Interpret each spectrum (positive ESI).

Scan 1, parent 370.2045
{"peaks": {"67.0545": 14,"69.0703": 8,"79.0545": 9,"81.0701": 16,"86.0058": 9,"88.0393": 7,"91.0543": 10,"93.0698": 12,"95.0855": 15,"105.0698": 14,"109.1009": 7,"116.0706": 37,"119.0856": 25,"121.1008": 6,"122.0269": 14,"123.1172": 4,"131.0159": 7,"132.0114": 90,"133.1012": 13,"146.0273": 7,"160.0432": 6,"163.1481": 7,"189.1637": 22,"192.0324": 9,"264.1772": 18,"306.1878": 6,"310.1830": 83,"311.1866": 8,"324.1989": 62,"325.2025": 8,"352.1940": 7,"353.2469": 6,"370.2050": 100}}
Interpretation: C19H32NO4S+; most likely C19H31NO4S as [M+H]+. No structure assigned. Class: Carboxylic acids and derivatives. Retention time: 4.9 min.
Peak assignments: 370.2050 C19H32NO4S+ precursor | 352.1940 C19H30NO3S+ (loss of H2O) | 324.1989 C18H30NO2S+ (loss of CH2O2) | 310.1830 C17H28NO2S+ (loss of C2H4O2) | 306.1878 C18H28NOS+ (loss of CH2O2 + H2O) | 264.1772 C16H26NS+ (loss of C3H6O4) | 192.0324 C6H10NO4S+ (loss of C13H22) | 189.1637 C14H21+ (loss of C5H11NO4S) | 163.1481 C12H19+ | 160.0432 C6H10NO2S+ | 146.0273 C5H8NO2S+ | 133.1012 C10H13+ | 132.0114 C4H6NO2S+ | 131.0159 C5H7O2S+ | 123.1172 C9H15+ | 122.0269 C3H8NO2S+ | 121.1008 C9H13+ | 119.0856 C9H11+ | 116.0706 C5H10NO2+ | 109.1009 C8H13+ | 105.0698 C8H9+ | 95.0855 C7H11+ | 93.0698 C7H9+ | 91.0543 C7H7+ | 88.0393 C3H6NO2+ | 86.0058 C3H4NS+ | 81.0701 C6H9+ | 79.0545 C6H7+ | 69.0703 C5H9+ | 67.0545 C5H7+

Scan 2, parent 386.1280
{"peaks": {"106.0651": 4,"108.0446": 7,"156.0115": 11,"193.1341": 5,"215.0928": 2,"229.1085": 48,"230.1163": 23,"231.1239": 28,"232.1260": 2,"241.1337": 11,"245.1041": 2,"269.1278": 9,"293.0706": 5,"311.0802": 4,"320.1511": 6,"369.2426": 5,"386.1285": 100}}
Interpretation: C18H20N5O3S+; most likely C18H19N5O3S as [M+H]+. No structure assigned. Retention time: 5.1 min.
Ranked candidates for C18H19N5O3S [M+H]+: Nc1ccc(S(=O)(=O)Nc2nc3ccccc3nc2N2CCOCC2)cc1, p=11% | none of these, p=89%
Peak assignments: 386.1285 C18H20N5O3S+ precursor | 320.1511 C18H18N5O+ (loss of H2O2S) | 293.0706 C12H13N4O3S+ (loss of C6H7N) | 269.1278 C16H17N2O2+ (loss of C2H3N3OS) | 245.1041 C12H13N4O2+ (loss of C6H7NOS) | 241.1337 C15H17N2O+ (loss of C3H3N3O2S) | 231.1239 C12H15N4O+ (loss of C6H5NO2S) | 230.1163 C12H14N4O+• | 229.1085 C12H13N4O+ (loss of C6H7NO2S) | 215.0928 C11H11N4O+ (loss of C7H9NO2S) | 156.0115 C6H6NO2S+ | 108.0446 C6H6NO+ | 106.0651 C7H8N+

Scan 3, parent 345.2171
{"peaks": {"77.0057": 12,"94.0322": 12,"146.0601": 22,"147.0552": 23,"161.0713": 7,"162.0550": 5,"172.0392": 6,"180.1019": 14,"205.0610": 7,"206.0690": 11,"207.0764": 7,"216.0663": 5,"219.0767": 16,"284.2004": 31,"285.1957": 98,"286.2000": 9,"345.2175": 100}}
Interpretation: C20H29N2O3+; most likely C20H28N2O3 as [M+H]+. No structure assigned. Retention time: 5.1 min.
Peak assignments: 345.2175 C20H29N2O3+ precursor | 285.1957 C18H25N2O+ (loss of C2H4O2) | 284.2004 C19H26NO+ (loss of CH3NO2) | 219.0767 C11H11N2O3+ (loss of C9H18) | 216.0663 C12H10NO3+ (loss of C8H19N) | 207.0764 C10H11N2O3+ (loss of C10H18) | 206.0690 C10H10N2O3+• | 205.0610 C10H9N2O3+ (loss of C10H20) | 180.1019 C10H14NO2+ (loss of C10H15NO) | 172.0392 C10H6NO2+ (loss of C10H23NO) | 162.0550 C9H8NO2+ (loss of C11H21NO) | 161.0713 C9H9N2O+ (loss of C11H20O2) | 147.0552 C8H7N2O+ (loss of C12H22O2) | 146.0601 C9H8NO+ (loss of C11H21NO2)

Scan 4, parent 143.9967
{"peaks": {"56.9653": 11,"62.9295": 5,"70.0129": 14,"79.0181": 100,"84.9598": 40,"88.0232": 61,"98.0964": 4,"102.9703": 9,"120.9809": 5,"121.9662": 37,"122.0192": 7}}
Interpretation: No annotation. Retention time: 5.1 min.

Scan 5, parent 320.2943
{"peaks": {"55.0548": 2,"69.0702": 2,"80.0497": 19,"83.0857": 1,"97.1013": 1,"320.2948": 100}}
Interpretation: C21H38NO+; most likely C21H38NO as [M]+. No structure assigned. Retention time: 5.0 min.
Ranked candidates for C21H38NO [M]+: 16-pyridin-1-ium-1-ylhexadecan-1-ol, OCCCCCCCCCCCCCCCC[n+]1ccccc1, p=16% | none of these, p=84%
Peak assignments: 320.2948 C21H38NO+ precursor | 97.1013 C7H13+ | 83.0857 C6H11+ | 80.0497 C5H6N+ | 69.0702 C5H9+ | 55.0548 C4H7+

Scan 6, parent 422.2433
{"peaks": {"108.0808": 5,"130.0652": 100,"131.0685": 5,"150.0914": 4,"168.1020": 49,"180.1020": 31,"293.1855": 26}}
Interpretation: C25H32N3O3+; most likely C25H31N3O3 as [M+H]+. No structure assigned. Retention time: 4.9 min.
Peak assignments: 293.1855 C16H25N2O3+ (loss of C9H7N) | 180.1020 C10H14NO2+ | 168.1020 C9H14NO2+ | 150.0914 C9H12NO+ | 130.0652 C9H8N+ | 108.0808 C7H10N+

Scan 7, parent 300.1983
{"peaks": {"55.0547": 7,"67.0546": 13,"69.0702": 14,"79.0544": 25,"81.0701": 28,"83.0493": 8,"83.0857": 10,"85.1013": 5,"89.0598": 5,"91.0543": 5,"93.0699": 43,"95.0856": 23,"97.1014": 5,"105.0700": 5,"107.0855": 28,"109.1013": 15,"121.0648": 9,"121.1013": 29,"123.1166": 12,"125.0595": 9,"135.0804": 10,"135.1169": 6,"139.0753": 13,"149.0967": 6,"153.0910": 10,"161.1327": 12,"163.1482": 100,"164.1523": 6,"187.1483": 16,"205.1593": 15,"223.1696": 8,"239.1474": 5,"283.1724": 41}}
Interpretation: The ion is C16H30NO2S+. Retention time: 4.8 min.
Peak assignments: 283.1724 C16H27O2S+ (loss of NH3) | 239.1474 C14H23OS+ (loss of C2H7NO) | 223.1696 C14H23O2+ (loss of C2H7NS) | 205.1593 C14H21O+ (loss of C2H9NOS) | 187.1483 C14H19+ (loss of C2H11NO2S) | 163.1482 C12H19+ (loss of C4H11NO2S) | 161.1327 C12H17+ (loss of C4H13NO2S) | 153.0910 C9H13O2+ (loss of C7H17NS) | 149.0967 C10H13O+ (loss of C6H17NOS) | 139.0753 C8H11O2+ (loss of C8H19NS) | 135.1169 C10H15+ (loss of C6H15NO2S) | 135.0804 C9H11O+ (loss of C7H19NOS) | 125.0595 C7H9O2+ (loss of C9H21NS) | 123.1166 C9H15+ (loss of C7H15NO2S) | 121.1013 C9H13+ (loss of C7H17NO2S) | 121.0648 C8H9O+ (loss of C8H21NOS) | 109.1013 C8H13+ (loss of C8H17NO2S) | 107.0855 C8H11+ (loss of C8H19NO2S) | 105.0700 C8H9+ (loss of C8H21NO2S) | 97.1014 C7H13+ | 95.0856 C7H11+ | 93.0699 C7H9+ | 91.0543 C7H7+ | 85.1013 C6H13+ | 83.0857 C6H11+ | 83.0493 C5H7O+ | 81.0701 C6H9+ | 79.0544 C6H7+ | 69.0702 C5H9+ | 67.0546 C5H7+ | 55.0547 C4H7+

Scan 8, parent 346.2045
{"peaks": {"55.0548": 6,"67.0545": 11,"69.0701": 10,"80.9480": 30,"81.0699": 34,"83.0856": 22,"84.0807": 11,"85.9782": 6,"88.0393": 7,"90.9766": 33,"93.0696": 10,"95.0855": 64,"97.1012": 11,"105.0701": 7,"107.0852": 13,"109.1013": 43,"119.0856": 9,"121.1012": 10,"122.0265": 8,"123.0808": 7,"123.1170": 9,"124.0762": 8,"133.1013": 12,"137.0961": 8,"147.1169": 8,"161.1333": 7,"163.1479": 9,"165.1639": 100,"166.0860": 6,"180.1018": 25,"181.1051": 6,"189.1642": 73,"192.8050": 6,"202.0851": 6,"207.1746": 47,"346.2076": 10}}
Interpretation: The ion is C17H32NO4S+. Retention time: 5.0 min.
Peak assignments: 346.2076 C17H32NO4S+ precursor | 207.1746 C14H23O+ (loss of C3H9NO3S) | 189.1642 C14H21+ (loss of C3H11NO4S) | 180.1018 C10H14NO2+ (loss of C7H18O2S) | 166.0860 C9H12NO2+ (loss of C8H20O2S) | 165.1639 C12H21+ (loss of C5H11NO4S) | 163.1479 C12H19+ (loss of C5H13NO4S) | 161.1333 C12H17+ (loss of C5H15NO4S) | 147.1169 C11H15+ (loss of C6H17NO4S) | 137.0961 C9H13O+ | 133.1013 C10H13+ | 124.0762 C7H10NO+ | 123.1170 C9H15+ | 123.0808 C8H11O+ | 122.0265 C3H8NO2S+ | 121.1012 C9H13+ | 119.0856 C9H11+ | 109.1013 C8H13+ | 107.0852 C8H11+ | 105.0701 C8H9+ | 97.1012 C7H13+ | 95.0855 C7H11+ | 93.0696 C7H9+ | 88.0393 C3H6NO2+ | 84.0807 C5H10N+ | 83.0856 C6H11+ | 81.0699 C6H9+ | 69.0701 C5H9+ | 67.0545 C5H7+ | 55.0548 C4H7+

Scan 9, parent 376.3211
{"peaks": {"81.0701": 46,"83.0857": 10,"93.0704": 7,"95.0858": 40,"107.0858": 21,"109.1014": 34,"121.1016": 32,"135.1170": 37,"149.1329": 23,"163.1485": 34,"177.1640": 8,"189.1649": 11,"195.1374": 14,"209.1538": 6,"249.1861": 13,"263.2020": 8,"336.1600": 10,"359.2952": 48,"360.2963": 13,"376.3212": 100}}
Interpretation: The ion is C24H42NO2+. Retention time: 5.0 min.
Peak assignments: 376.3212 C24H42NO2+ precursor | 359.2952 C24H39O2+ (loss of NH3) | 209.1538 C13H21O2+ (loss of C11H21N) | 195.1374 C12H19O2+ (loss of C12H23N) | 177.1640 C13H21+ (loss of C11H21NO2) | 163.1485 C12H19+ | 149.1329 C11H17+ | 135.1170 C10H15+ | 121.1016 C9H13+ | 109.1014 C8H13+ | 107.0858 C8H11+ | 95.0858 C7H11+ | 93.0704 C7H9+ | 83.0857 C6H11+ | 81.0701 C6H9+

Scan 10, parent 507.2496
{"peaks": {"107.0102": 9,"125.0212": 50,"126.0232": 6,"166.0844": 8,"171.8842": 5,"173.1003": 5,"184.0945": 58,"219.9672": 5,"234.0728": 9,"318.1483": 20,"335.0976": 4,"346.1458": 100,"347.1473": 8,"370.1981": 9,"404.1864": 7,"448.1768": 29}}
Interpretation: No annotation. Retention time: 5.2 min.

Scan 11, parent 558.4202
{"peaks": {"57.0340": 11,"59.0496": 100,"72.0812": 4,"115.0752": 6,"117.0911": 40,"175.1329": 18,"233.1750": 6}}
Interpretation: Best structure, with high confidence: PPG (9), CC(O)COC(C)COC(C)COC(C)COC(C)COC(C)COC(C)COC(C)COC(C)CO (C27H56O10, [M+NH4]+). Class: Organooxygen compounds. Retention time: 4.9 min.
Ranked candidates for C27H56O10 [M+NH4]+: PPG (9), CC(O)COC(C)COC(C)COC(C)COC(C)COC(C)COC(C)COC(C)COC(C)CO, p=97% | none of these, p=3%
Peak assignments: 233.1750 C12H25O4+ | 175.1329 C9H19O3+ | 117.0911 C6H13O2+ | 115.0752 C6H11O2+ | 59.0496 C3H7O+ | 57.0340 C3H5O+

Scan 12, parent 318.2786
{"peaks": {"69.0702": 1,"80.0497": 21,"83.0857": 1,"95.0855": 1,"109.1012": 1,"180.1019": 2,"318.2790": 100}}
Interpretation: The ion is C21H36NO+. Retention time: 5.1 min.
Peak assignments: 318.2790 C21H36NO+ precursor | 109.1012 C8H13+ | 95.0855 C7H11+ | 83.0857 C6H11+ | 80.0497 C5H6N+ | 69.0702 C5H9+

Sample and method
Organism or sample type: Homo sapiens
MS platform: Q Exactive
Preparation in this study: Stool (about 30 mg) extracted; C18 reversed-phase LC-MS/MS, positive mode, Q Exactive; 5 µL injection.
Material: feces
Clinical group: inflammatory bowel disease
Method: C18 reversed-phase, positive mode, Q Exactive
Dataset: SEED - Hyperbaric
Tags: stool
